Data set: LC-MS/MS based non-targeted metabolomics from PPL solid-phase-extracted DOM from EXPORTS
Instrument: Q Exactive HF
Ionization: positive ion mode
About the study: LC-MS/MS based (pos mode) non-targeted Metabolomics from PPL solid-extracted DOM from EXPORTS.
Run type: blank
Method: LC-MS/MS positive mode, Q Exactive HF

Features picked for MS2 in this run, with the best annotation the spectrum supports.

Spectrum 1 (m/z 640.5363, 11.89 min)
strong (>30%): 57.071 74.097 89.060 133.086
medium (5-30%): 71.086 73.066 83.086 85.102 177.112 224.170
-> Composition C34H74NO9+; not identified further. Confidence 0.98.
Peak formulas, by exact mass: 57.071: C4H9+; 71.086: C5H11+; 73.066: C4H9O+; 83.086: C6H11+; 85.102: C6H13+

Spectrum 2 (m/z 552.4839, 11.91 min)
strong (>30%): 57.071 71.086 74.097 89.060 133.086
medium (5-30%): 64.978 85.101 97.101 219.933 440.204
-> Composition C30H66NO7+; not identified further. Confidence 0.95.
Peak formulas, by exact mass: 57.071: C4H9+; 71.086: C5H11+; 85.101: C6H13+; 97.101: C7H13+

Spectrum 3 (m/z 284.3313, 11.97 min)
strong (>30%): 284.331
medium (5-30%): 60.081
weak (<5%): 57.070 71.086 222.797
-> Composition C19H42N+; not identified further. Confidence 1.00.
Peak formulas, by exact mass: 57.070: C4H9+; 60.081: C3H10N+; 71.086: C5H11+; 284.331: C19H42N+ (precursor)

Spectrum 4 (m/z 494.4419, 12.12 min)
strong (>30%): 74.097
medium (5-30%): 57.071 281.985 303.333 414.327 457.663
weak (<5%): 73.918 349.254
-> No annotation.

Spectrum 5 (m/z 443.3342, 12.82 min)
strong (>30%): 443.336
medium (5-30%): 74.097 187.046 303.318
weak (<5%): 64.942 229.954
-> Unknown.

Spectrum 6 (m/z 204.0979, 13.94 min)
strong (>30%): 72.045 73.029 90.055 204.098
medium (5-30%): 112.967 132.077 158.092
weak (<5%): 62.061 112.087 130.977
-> Ion formula probably C7H14N3O4+. Confidence 0.82.
Peak formulas, by exact mass: 62.061: C2H8NO+; 72.045: C3H6NO+; 73.029: C3H5O2+; 90.055: C3H8NO2+; 112.087: C5H10N3+ (loss of C2H4O4); 132.077: C4H10N3O2+ (loss of C3H4O2); 158.092: C6H12N3O2+ (loss of CH2O2); 204.098: C7H14N3O4+ (precursor)

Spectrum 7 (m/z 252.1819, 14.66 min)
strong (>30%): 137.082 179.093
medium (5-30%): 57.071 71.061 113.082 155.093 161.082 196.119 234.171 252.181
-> Likely formula C12H21N5O ([M+H]+, ion C12H22N5O+). Confidence 0.96.
Peak formulas, by exact mass: 57.071: C4H9+; 71.061: C3H7N2+; 113.082: C4H9N4+; 137.082: C6H9N4+; 155.093: C6H11N4O+ (loss of C6H11N); 179.093: C8H11N4O+ (loss of C4H11N); 252.181: C12H22N5O+ (precursor)

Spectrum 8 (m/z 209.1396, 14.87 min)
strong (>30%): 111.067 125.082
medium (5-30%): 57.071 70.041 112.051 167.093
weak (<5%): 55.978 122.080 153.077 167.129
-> Ion formula probably C10H17N4O+. Confidence 0.64.
Peak formulas, by exact mass: 57.071: C4H9+; 111.067: C4H7N4+ (loss of C6H10O); 112.051: C4H6N3O+ (loss of C6H11N); 125.082: C5H9N4+ (loss of C5H8O); 167.093: C7H11N4O+ (loss of C3H6)

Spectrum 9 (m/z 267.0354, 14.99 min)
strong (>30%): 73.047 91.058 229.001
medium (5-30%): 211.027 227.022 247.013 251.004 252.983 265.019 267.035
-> Unassigned.

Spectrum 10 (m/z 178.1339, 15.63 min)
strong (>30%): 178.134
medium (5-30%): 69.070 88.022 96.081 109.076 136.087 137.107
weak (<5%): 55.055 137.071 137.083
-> Composition C10H16N3+; not identified further. Confidence 0.99.
Peak formulas, by exact mass: 55.055: C4H7+; 69.070: C5H9+; 96.081: C6H10N+ (loss of C4H6N2); 109.076: C6H9N2+ (loss of C4H7N); 136.087: C7H10N3+ (loss of C3H6); 137.107: C8H13N2+ (loss of C2H3N); 178.134: C10H16N3+ (precursor)

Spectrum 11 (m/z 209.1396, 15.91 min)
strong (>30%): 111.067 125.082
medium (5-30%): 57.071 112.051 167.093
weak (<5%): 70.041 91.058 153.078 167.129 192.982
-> Ion formula probably C10H17N4O+. Confidence 0.64.
Peak formulas, by exact mass: 57.071: C4H9+; 111.067: C4H7N4+ (loss of C6H10O); 112.051: C4H6N3O+ (loss of C6H11N); 125.082: C5H9N4+ (loss of C5H8O); 167.093: C7H11N4O+ (loss of C3H6)
